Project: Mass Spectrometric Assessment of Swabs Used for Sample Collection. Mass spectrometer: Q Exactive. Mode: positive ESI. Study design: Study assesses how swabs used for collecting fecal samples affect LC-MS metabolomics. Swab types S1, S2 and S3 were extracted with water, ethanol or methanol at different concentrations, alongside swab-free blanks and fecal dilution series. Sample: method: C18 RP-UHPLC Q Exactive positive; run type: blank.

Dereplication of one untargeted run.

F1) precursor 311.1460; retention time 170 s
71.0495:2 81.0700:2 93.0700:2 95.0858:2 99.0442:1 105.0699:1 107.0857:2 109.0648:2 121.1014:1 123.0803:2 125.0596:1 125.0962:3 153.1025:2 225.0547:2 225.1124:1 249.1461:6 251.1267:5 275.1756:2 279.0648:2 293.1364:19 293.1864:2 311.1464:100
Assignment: Likely formula C14H24O6 ([M+Na]+, ion C14H24NaO6+).
Ranked candidates for C14H24O6 [M+Na]+: 3,10-dihydroxy-4,9-dimethyldodec-6-enedioic acid, CC(CC=CCC(C)C(O)CC(=O)O)C(O)CC(=O)O 27%; not listed 73%
Peak formulas, by exact mass: 71.0495 = C4H7O+; 81.0700 = C6H9+; 93.0700 = C7H9+; 95.0858 = C7H11+; 99.0442 = C5H7O2+; 105.0699 = C8H9+; 107.0857 = C8H11+; 109.0648 = C7H9O+; 121.1014 = C9H13+; 125.0596 = C7H9O2+; 225.1124 = C12H17O4+ (loss of C2H7NaO2); 249.1461 = C13H22NaO3+ (loss of CH2O3); 293.1364 = C14H22NaO5+ (loss of H2O); 311.1464 = C14H24NaO6+ (precursor)

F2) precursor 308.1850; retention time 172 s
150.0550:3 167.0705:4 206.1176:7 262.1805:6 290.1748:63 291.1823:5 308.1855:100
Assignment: Likely formula C17H25NO4 ([M+H]+, ion C17H26NO4+).
Peak formulas, by exact mass: 150.0550 = C8H8NO2+; 167.0705 = C9H11O3+; 206.1176 = C12H16NO2+; 262.1805 = C16H24NO2+ (loss of CH2O2); 290.1748 = C17H24NO3+ (loss of H2O); 308.1855 = C17H26NO4+ (precursor)

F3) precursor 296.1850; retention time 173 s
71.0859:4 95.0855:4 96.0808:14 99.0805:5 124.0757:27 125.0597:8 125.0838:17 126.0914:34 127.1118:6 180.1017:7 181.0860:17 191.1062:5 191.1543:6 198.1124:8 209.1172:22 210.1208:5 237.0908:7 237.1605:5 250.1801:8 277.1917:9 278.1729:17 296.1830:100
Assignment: Not annotated.

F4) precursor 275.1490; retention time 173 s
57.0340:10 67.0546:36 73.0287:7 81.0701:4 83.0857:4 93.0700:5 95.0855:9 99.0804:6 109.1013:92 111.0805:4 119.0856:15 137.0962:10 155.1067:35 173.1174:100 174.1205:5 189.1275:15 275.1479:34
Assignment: Ion formula probably C13H23O6+.
Peak formulas, by exact mass: 57.0340 = C3H5O+; 67.0546 = C5H7+; 73.0287 = C3H5O2+; 81.0701 = C6H9+; 83.0857 = C6H11+; 93.0700 = C7H9+; 95.0855 = C7H11+; 99.0804 = C6H11O+; 109.1013 = C8H13+; 111.0805 = C7H11O+; 119.0856 = C9H11+; 137.0962 = C9H13O+; 155.1067 = C9H15O2+; 173.1174 = C9H17O3+; 275.1479 = C13H23O6+ (precursor)

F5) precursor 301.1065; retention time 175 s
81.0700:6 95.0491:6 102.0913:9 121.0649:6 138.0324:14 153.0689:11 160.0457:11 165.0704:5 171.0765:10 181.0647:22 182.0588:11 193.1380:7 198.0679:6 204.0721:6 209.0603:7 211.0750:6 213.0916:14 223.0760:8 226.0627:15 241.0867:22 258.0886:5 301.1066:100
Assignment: Composition C17H17O5+; not identified further.
Peak formulas, by exact mass: 81.0700 = C6H9+; 95.0491 = C6H7O+; 121.0649 = C8H9O+; 165.0704 = C13H9+; 181.0647 = C13H9O+; 198.0679 = C13H10O2+•; 209.0603 = C14H9O2+ (loss of C3H8O3); 211.0750 = C14H11O2+ (loss of C3H6O3); 213.0916 = C14H13O2+ (loss of C3H4O3); 223.0760 = C15H11O2+ (loss of C2H6O3); 226.0627 = C14H10O3+•; 241.0867 = C15H13O3+ (loss of C2H4O2); 258.0886 = C15H14O4+•; 301.1066 = C17H17O5+ (precursor)

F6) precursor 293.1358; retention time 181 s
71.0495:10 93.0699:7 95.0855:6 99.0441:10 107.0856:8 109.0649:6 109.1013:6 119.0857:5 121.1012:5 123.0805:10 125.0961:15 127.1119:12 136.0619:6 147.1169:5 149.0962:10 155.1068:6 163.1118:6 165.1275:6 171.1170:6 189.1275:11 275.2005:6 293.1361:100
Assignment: Composition C14H22NaO5+; not identified further. Another ion of the same compound would help confirm this.
Peak formulas, by exact mass: 71.0495 = C4H7O+; 93.0699 = C7H9+; 95.0855 = C7H11+; 99.0441 = C5H7O2+; 107.0856 = C8H11+; 109.0649 = C7H9O+; 109.1013 = C8H13+; 119.0857 = C9H11+; 121.1012 = C9H13+; 127.1119 = C8H15O+; 147.1169 = C11H15+; 149.0962 = C10H13O+; 155.1068 = C9H15O2+; 163.1118 = C11H15O+; 165.1275 = C11H17O+; 171.1170 = C13H15+; 189.1275 = C13H17O+; 293.1361 = C14H22NaO5+ (precursor)

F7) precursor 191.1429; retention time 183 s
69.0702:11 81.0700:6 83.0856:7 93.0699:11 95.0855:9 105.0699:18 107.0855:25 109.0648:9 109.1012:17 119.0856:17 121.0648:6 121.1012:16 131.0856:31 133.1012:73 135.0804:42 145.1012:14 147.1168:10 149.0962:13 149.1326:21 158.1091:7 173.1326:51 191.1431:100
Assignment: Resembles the [M+H-2H2O]+ spectrum of Dihydrojasmonic Acid (CCCCCC1C(=O)CCC1CC(=O)O, m/z 177.1274); the precursor differs by +CH2. Ion formula C13H19O+. Most simply one more CH2 (methylated form or homolog), position undetermined. The link is tentative.
Peak formulas, by exact mass: 69.0702 = C5H9+; 81.0700 = C6H9+; 83.0856 = C6H11+; 93.0699 = C7H9+ (loss of C6H10O); 95.0855 = C7H11+ (loss of C6H8O); 105.0699 = C8H9+ (loss of C5H10O); 107.0855 = C8H11+ (loss of C5H8O); 109.0648 = C7H9O+ (loss of C6H10); 109.1012 = C8H13+ (loss of C5H6O); 119.0856 = C9H11+ (loss of C4H8O); 121.0648 = C8H9O+ (loss of C5H10); 121.1012 = C9H13+ (loss of C4H6O); 131.0856 = C10H11+ (loss of C3H8O); 133.1012 = C10H13+ (loss of C3H6O); 135.0804 = C9H11O+ (loss of C4H8); 145.1012 = C11H13+ (loss of C2H6O); 147.1168 = C11H15+ (loss of C2H4O); 149.0962 = C10H13O+ (loss of C3H6); 149.1326 = C11H17+ (loss of C2H2O); 158.1091 = C12H14+•; 173.1326 = C13H17+ (loss of H2O); 191.1431 = C13H19O+ (precursor)

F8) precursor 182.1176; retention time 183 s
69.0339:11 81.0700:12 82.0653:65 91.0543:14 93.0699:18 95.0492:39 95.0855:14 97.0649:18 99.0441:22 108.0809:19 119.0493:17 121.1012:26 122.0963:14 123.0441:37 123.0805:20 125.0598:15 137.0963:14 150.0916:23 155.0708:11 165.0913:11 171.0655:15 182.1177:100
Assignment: Composition C10H16NO2+; not identified further.
Peak formulas, by exact mass: 69.0339 = C4H5O+; 81.0700 = C6H9+; 82.0653 = C5H8N+; 91.0543 = C7H7+ (loss of C3H9NO2); 93.0699 = C7H9+ (loss of C3H7NO2); 95.0492 = C6H7O+ (loss of C4H9NO); 95.0855 = C7H11+ (loss of C3H5NO2); 97.0649 = C6H9O+ (loss of C4H7NO); 99.0441 = C5H7O2+ (loss of C5H9N); 108.0809 = C7H10N+ (loss of C3H6O2); 119.0493 = C8H7O+ (loss of C2H9NO); 121.1012 = C9H13+ (loss of CH3NO2); 122.0963 = C8H12N+ (loss of C2H4O2); 123.0441 = C7H7O2+ (loss of C3H9N); 125.0598 = C7H9O2+ (loss of C3H7N); 137.0963 = C9H13O+ (loss of CH3NO); 150.0916 = C9H12NO+ (loss of CH4O); 165.0913 = C10H13O2+ (loss of NH3); 182.1177 = C10H16NO2+ (precursor)

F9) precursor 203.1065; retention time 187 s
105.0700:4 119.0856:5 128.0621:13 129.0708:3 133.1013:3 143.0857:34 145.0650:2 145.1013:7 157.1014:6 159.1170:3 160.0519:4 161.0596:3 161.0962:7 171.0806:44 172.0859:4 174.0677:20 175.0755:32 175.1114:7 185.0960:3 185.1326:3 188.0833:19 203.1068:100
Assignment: Composition C13H15O2+; not identified further.
Peak formulas, by exact mass: 105.0700 = C8H9+ (loss of C5H6O2); 119.0856 = C9H11+ (loss of C4H4O2); 128.0621 = C10H8+•; 129.0708 = C10H9+ (loss of C3H6O2); 133.1013 = C10H13+ (loss of C3H2O2); 143.0857 = C11H11+ (loss of C2H4O2); 145.0650 = C10H9O+ (loss of C3H6O); 145.1013 = C11H13+ (loss of C2H2O2); 157.1014 = C12H13+ (loss of CH2O2); 159.1170 = C12H15+ (loss of CO2); 161.0596 = C10H9O2+ (loss of C3H6); 161.0962 = C11H13O+ (loss of C2H2O); 171.0806 = C12H11O+ (loss of CH4O); 174.0677 = C11H10O2+•; 175.0755 = C11H11O2+ (loss of C2H4); 175.1114 = C12H15O+ (loss of CO); 185.0960 = C13H13O+ (loss of H2O); 188.0833 = C12H12O2+•; 203.1068 = C13H15O2+ (precursor)

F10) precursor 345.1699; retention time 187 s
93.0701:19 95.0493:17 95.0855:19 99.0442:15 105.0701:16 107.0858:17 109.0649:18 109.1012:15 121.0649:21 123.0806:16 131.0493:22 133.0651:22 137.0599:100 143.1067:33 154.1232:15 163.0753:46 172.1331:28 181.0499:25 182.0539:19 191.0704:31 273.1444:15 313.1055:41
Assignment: Likely formula C20H24O5 ([M+H]+, ion C20H25O5+).
Peak formulas, by exact mass: 93.0701 = C7H9+; 95.0493 = C6H7O+; 95.0855 = C7H11+; 99.0442 = C5H7O2+; 105.0701 = C8H9+; 107.0858 = C8H11+; 109.0649 = C7H9O+; 109.1012 = C8H13+; 121.0649 = C8H9O+; 131.0493 = C9H7O+; 133.0651 = C9H9O+; 137.0599 = C8H9O2+; 143.1067 = C8H15O2+; 163.0753 = C10H11O2+; 181.0499 = C9H9O4+; 191.0704 = C11H11O3+

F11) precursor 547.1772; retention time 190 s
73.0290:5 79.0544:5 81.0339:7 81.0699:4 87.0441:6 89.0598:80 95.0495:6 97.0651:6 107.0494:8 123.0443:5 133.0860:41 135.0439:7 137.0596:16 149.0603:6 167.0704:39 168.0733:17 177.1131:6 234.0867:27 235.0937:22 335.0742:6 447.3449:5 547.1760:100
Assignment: Likely formula C25H32O12 ([M+Na]+, ion C25H32NaO12+).
Ranked candidates for C25H32O12 [M+Na]+: COc1cc(C(=O)OCC2OC(Oc3c(OC)cc(CCCO)cc3OC)C(O)C(O)C2O)ccc1O (in silico) 21%; not listed 79%
Peak formulas, by exact mass: 73.0290 = C3H5O2+; 79.0544 = C6H7+; 81.0339 = C5H5O+; 81.0699 = C6H9+; 87.0441 = C4H7O2+; 89.0598 = C4H9O2+; 95.0495 = C6H7O+; 97.0651 = C6H9O+; 107.0494 = C7H7O+; 123.0443 = C7H7O2+; 133.0860 = C6H13O3+; 135.0439 = C8H7O2+; 137.0596 = C8H9O2+; 149.0603 = C9H9O2+; 167.0704 = C9H11O3+; 177.1131 = C8H17O4+; 234.0867 = C11H15NaO4+•; 235.0937 = C11H16NaO4+; 335.0742 = C14H16NaO8+; 547.1760 = C25H32NaO12+ (precursor)

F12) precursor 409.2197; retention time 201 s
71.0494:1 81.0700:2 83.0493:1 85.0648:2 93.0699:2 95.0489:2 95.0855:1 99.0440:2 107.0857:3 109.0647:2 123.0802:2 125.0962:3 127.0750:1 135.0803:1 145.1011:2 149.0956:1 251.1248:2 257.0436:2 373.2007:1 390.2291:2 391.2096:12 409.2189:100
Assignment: Likely formula C20H34O7 ([M+Na]+, ion C20H34NaO7+).
Peak formulas, by exact mass: 71.0494 = C4H7O+; 81.0700 = C6H9+; 83.0493 = C5H7O+; 85.0648 = C5H9O+; 93.0699 = C7H9+; 95.0489 = C6H7O+; 95.0855 = C7H11+; 99.0440 = C5H7O2+; 107.0857 = C8H11+; 109.0647 = C7H9O+; 127.0750 = C7H11O2+; 135.0803 = C9H11O+; 145.1011 = C11H13+; 149.0956 = C10H13O+; 251.1248 = C12H20NaO4+; 391.2096 = C20H32NaO6+ (loss of H2O); 409.2189 = C20H34NaO7+ (precursor)

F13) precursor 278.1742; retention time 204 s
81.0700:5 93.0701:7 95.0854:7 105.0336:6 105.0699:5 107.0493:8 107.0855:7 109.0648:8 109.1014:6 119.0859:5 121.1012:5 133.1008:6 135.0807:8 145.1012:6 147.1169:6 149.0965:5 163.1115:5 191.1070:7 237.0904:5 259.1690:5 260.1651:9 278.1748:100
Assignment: Composition C16H24NO3+; not identified further.
Peak formulas, by exact mass: 81.0700 = C6H9+; 93.0701 = C7H9+; 95.0854 = C7H11+; 105.0336 = C7H5O+; 105.0699 = C8H9+; 107.0493 = C7H7O+; 107.0855 = C8H11+; 109.0648 = C7H9O+; 109.1014 = C8H13+; 119.0859 = C9H11+; 121.1012 = C9H13+; 133.1008 = C10H13+; 135.0807 = C9H11O+; 145.1012 = C11H13+; 147.1169 = C11H15+; 149.0965 = C10H13O+; 163.1115 = C11H15O+; 191.1070 = C12H15O2+ (loss of C4H9NO); 260.1651 = C16H22NO2+ (loss of H2O); 278.1748 = C16H24NO3+ (precursor)

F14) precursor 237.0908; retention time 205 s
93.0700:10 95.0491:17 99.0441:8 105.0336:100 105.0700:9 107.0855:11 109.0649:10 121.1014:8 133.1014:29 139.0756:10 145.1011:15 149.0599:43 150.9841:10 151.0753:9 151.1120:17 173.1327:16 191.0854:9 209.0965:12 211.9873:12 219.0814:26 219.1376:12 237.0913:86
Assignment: Composition C16H13O2+; not identified further.
Peak formulas, by exact mass: 95.0491 = C6H7O+; 99.0441 = C5H7O2+; 105.0336 = C7H5O+; 105.0700 = C8H9+; 149.0599 = C9H9O2+ (loss of C7H4); 191.0854 = C15H11+ (loss of CH2O2); 209.0965 = C15H13O+ (loss of CO); 219.0814 = C16H11O+ (loss of H2O); 237.0913 = C16H13O2+ (precursor)

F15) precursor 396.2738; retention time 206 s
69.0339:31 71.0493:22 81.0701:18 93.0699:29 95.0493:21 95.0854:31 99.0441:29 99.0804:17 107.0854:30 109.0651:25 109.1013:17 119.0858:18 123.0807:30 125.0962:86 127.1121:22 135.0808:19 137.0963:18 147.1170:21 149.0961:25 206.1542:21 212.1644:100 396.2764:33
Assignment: Composition C22H38NO5+; not identified further.
Peak formulas, by exact mass: 69.0339 = C4H5O+; 71.0493 = C4H7O+; 81.0701 = C6H9+; 93.0699 = C7H9+; 95.0493 = C6H7O+; 95.0854 = C7H11+; 99.0441 = C5H7O2+; 99.0804 = C6H11O+; 107.0854 = C8H11+; 109.0651 = C7H9O+; 109.1013 = C8H13+; 119.0858 = C9H11+; 127.1121 = C8H15O+; 135.0808 = C9H11O+; 137.0963 = C9H13O+; 147.1170 = C11H15+; 149.0961 = C10H13O+; 206.1542 = C13H20NO+; 212.1644 = C12H22NO2+; 396.2764 = C22H38NO5+ (precursor)

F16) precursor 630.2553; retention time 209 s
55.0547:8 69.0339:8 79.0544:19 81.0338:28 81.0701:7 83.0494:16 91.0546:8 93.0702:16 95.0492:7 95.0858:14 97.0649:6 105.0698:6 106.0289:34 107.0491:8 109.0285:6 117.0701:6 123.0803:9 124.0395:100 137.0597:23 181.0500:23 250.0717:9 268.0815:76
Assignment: Likely formula C32H39NO12 ([M+H]+, ion C32H40NO12+).
Ranked candidates for C32H39NO12 [M+H]+: COc1cc(CC(CO)C(COC2OC(COC(=O)c3cccnc3)C(O)C(O)C2O)Cc2ccc(O)c(OC)c2)ccc1O (in silico) 13%; COc1cc(CC(CO)C(CO)Cc2ccc(OC3OC(COC(=O)c4cccnc4)C(O)C(O)C3O)c(OC)c2)ccc1O (in silico) 3%; not listed 84%
Peak formulas, by exact mass: 55.0547 = C4H7+; 69.0339 = C4H5O+; 79.0544 = C6H7+; 81.0338 = C5H5O+; 81.0701 = C6H9+; 83.0494 = C5H7O+; 91.0546 = C7H7+; 93.0702 = C7H9+; 95.0492 = C6H7O+; 95.0858 = C7H11+; 97.0649 = C6H9O+; 105.0698 = C8H9+; 106.0289 = C6H4NO+; 107.0491 = C7H7O+; 109.0285 = C6H5O2+; 117.0701 = C9H9+; 124.0395 = C6H6NO2+; 137.0597 = C8H9O2+; 181.0500 = C9H9O4+; 250.0717 = C12H12NO5+; 268.0815 = C12H14NO6+

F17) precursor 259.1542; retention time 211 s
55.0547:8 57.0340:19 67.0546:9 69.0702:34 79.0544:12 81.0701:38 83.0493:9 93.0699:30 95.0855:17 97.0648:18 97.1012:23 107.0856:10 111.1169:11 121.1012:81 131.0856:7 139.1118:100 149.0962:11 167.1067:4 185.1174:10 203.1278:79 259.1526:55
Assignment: Ion formula probably C13H23O5+.
Ranked candidates for C13H22O5 [M+H]+: 10-(oxiran-2-ylmethoxy)-10-oxodecanoic acid, O=C(O)CCCCCCCCC(=O)OCC1CO1 25%; not listed 75%
Peak formulas, by exact mass: 55.0547 = C4H7+; 57.0340 = C3H5O+; 67.0546 = C5H7+; 69.0702 = C5H9+; 79.0544 = C6H7+; 81.0701 = C6H9+; 83.0493 = C5H7O+; 93.0699 = C7H9+; 95.0855 = C7H11+; 97.0648 = C6H9O+; 97.1012 = C7H13+; 107.0856 = C8H11+; 111.1169 = C8H15+; 121.1012 = C9H13+; 131.0856 = C10H11+; 139.1118 = C9H15O+; 149.0962 = C10H13O+; 167.1067 = C10H15O2+ (loss of C3H8O3); 185.1174 = C10H17O3+ (loss of C3H6O2); 203.1278 = C10H19O4+ (loss of C3H4O); 259.1526 = C13H23O5+ (precursor)

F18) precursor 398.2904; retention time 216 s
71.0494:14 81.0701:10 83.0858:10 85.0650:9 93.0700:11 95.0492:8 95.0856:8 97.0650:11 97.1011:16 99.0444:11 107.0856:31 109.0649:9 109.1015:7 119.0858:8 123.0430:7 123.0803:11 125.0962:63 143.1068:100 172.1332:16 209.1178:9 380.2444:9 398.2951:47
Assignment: Likely formula C22H36O5 ([M+NH4]+, ion C22H40NO5+).
Peak formulas, by exact mass: 71.0494 = C4H7O+; 81.0701 = C6H9+; 83.0858 = C6H11+; 85.0650 = C5H9O+; 93.0700 = C7H9+; 95.0492 = C6H7O+; 95.0856 = C7H11+; 97.0650 = C6H9O+; 97.1011 = C7H13+; 99.0444 = C5H7O2+; 107.0856 = C8H11+; 109.0649 = C7H9O+; 109.1015 = C8H13+; 119.0858 = C9H11+; 143.1068 = C8H15O2+; 172.1332 = C9H18NO2+; 209.1178 = C12H17O3+; 398.2951 = C22H40NO5+ (precursor)

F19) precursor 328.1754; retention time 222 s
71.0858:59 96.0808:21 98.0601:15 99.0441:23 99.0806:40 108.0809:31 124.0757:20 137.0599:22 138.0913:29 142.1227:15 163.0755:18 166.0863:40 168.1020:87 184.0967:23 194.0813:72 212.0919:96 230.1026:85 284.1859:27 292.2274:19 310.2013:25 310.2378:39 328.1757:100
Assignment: Ion formula probably C16H26NO6+.
Peak formulas, by exact mass: 71.0858 = C5H11+; 96.0808 = C6H10N+; 98.0601 = C5H8NO+; 99.0441 = C5H7O2+; 99.0806 = C6H11O+; 108.0809 = C7H10N+; 124.0757 = C7H10NO+; 137.0599 = C8H9O2+; 138.0913 = C8H12NO+; 142.1227 = C8H16NO+; 163.0755 = C10H11O2+; 166.0863 = C9H12NO2+; 168.1020 = C9H14NO2+; 184.0967 = C9H14NO3+; 194.0813 = C10H12NO3+; 212.0919 = C10H14NO4+; 230.1026 = C10H16NO5+ (loss of C6H10O); 284.1859 = C15H26NO4+ (loss of CO2); 328.1757 = C16H26NO6+ (precursor)

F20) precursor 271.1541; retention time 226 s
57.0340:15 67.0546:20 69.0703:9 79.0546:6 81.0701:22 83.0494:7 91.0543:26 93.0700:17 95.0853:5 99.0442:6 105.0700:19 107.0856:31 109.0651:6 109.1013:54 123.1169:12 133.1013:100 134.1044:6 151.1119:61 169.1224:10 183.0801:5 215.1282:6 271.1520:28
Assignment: Composition C14H23O5+; not identified further.
Peak formulas, by exact mass: 57.0340 = C3H5O+; 67.0546 = C5H7+; 69.0703 = C5H9+; 79.0546 = C6H7+; 81.0701 = C6H9+; 83.0494 = C5H7O+; 91.0543 = C7H7+; 93.0700 = C7H9+; 95.0853 = C7H11+; 99.0442 = C5H7O2+; 105.0700 = C8H9+; 107.0856 = C8H11+; 109.0651 = C7H9O+; 109.1013 = C8H13+; 123.1169 = C9H15+; 133.1013 = C10H13+; 151.1119 = C10H15O+; 169.1224 = C10H17O2+; 183.0801 = C13H11O+ (loss of CH12O4); 215.1282 = C11H19O4+ (loss of C3H4O); 271.1520 = C14H23O5+ (precursor)

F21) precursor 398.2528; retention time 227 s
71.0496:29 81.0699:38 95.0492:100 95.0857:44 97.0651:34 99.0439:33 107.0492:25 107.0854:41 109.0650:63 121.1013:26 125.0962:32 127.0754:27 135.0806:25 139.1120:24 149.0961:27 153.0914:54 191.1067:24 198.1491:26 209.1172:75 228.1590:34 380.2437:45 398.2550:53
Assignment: Level 4: C21H35NO6 | [M+H]+.
Peak formulas, by exact mass: 71.0496 = C4H7O+; 81.0699 = C6H9+; 95.0492 = C6H7O+; 95.0857 = C7H11+; 97.0651 = C6H9O+; 99.0439 = C5H7O2+; 107.0492 = C7H7O+; 107.0854 = C8H11+; 109.0650 = C7H9O+; 121.1013 = C9H13+; 127.0754 = C7H11O2+; 135.0806 = C9H11O+; 139.1120 = C9H15O+; 149.0961 = C10H13O+; 153.0914 = C9H13O2+; 191.1067 = C12H15O2+; 198.1491 = C11H20NO2+; 209.1172 = C12H17O3+; 228.1590 = C12H22NO3+; 380.2437 = C21H34NO5+ (loss of H2O); 398.2550 = C21H36NO6+ (precursor)

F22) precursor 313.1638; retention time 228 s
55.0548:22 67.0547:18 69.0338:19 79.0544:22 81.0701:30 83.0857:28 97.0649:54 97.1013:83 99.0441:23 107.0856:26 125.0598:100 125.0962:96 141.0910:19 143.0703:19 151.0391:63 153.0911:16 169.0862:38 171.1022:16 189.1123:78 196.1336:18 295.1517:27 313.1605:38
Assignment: Composition C16H25O6+; not identified further.
Peak formulas, by exact mass: 55.0548 = C4H7+; 67.0547 = C5H7+; 69.0338 = C4H5O+; 79.0544 = C6H7+; 81.0701 = C6H9+; 83.0857 = C6H11+; 97.0649 = C6H9O+; 97.1013 = C7H13+; 99.0441 = C5H7O2+; 107.0856 = C8H11+; 125.0598 = C7H9O2+; 141.0910 = C8H13O2+; 143.0703 = C7H11O3+; 151.0391 = C8H7O3+; 153.0911 = C9H13O2+; 169.0862 = C9H13O3+; 171.1022 = C9H15O3+; 189.1123 = C9H17O4+

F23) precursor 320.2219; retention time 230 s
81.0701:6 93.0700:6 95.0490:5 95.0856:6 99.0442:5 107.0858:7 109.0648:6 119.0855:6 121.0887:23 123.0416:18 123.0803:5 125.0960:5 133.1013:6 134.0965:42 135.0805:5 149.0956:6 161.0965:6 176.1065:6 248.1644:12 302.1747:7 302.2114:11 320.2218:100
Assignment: Composition C19H30NO3+; not identified further.
Peak formulas, by exact mass: 81.0701 = C6H9+; 93.0700 = C7H9+; 95.0490 = C6H7O+; 95.0856 = C7H11+; 99.0442 = C5H7O2+; 107.0858 = C8H11+; 109.0648 = C7H9O+; 119.0855 = C9H11+; 133.1013 = C10H13+; 135.0805 = C9H11O+; 149.0956 = C10H13O+; 161.0965 = C11H13O+; 176.1065 = C11H14NO+; 248.1644 = C15H22NO2+ (loss of C4H8O); 302.2114 = C19H28NO2+ (loss of H2O); 320.2218 = C19H30NO3+ (precursor)

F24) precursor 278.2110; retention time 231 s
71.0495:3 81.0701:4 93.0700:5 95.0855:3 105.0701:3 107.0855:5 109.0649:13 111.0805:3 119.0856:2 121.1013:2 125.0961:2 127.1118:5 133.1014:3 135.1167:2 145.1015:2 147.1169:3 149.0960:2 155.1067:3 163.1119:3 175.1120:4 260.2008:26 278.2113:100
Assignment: Composition C17H28NO2+; not identified further.
Peak formulas, by exact mass: 71.0495 = C4H7O+; 81.0701 = C6H9+; 93.0700 = C7H9+; 95.0855 = C7H11+; 105.0701 = C8H9+; 107.0855 = C8H11+; 109.0649 = C7H9O+; 111.0805 = C7H11O+; 119.0856 = C9H11+; 121.1013 = C9H13+; 127.1118 = C8H15O+; 133.1014 = C10H13+; 135.1167 = C10H15+; 145.1015 = C11H13+; 147.1169 = C11H15+; 149.0960 = C10H13O+; 155.1067 = C9H15O2+; 163.1119 = C11H15O+; 175.1120 = C12H15O+; 260.2008 = C17H26NO+ (loss of H2O); 278.2113 = C17H28NO2+ (precursor)

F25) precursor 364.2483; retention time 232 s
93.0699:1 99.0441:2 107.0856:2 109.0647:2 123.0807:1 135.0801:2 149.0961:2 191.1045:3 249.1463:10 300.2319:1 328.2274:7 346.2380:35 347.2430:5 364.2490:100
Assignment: Composition C21H34NO4+; not identified further.
Peak formulas, by exact mass: 93.0699 = C7H9+; 99.0441 = C5H7O2+; 107.0856 = C8H11+; 109.0647 = C7H9O+; 135.0801 = C9H11O+; 149.0961 = C10H13O+; 300.2319 = C20H30NO+ (loss of CH2O2 + H2O); 328.2274 = C21H30NO2+ (loss of 2 H2O); 346.2380 = C21H32NO3+ (loss of H2O); 364.2490 = C21H34NO4+ (precursor)
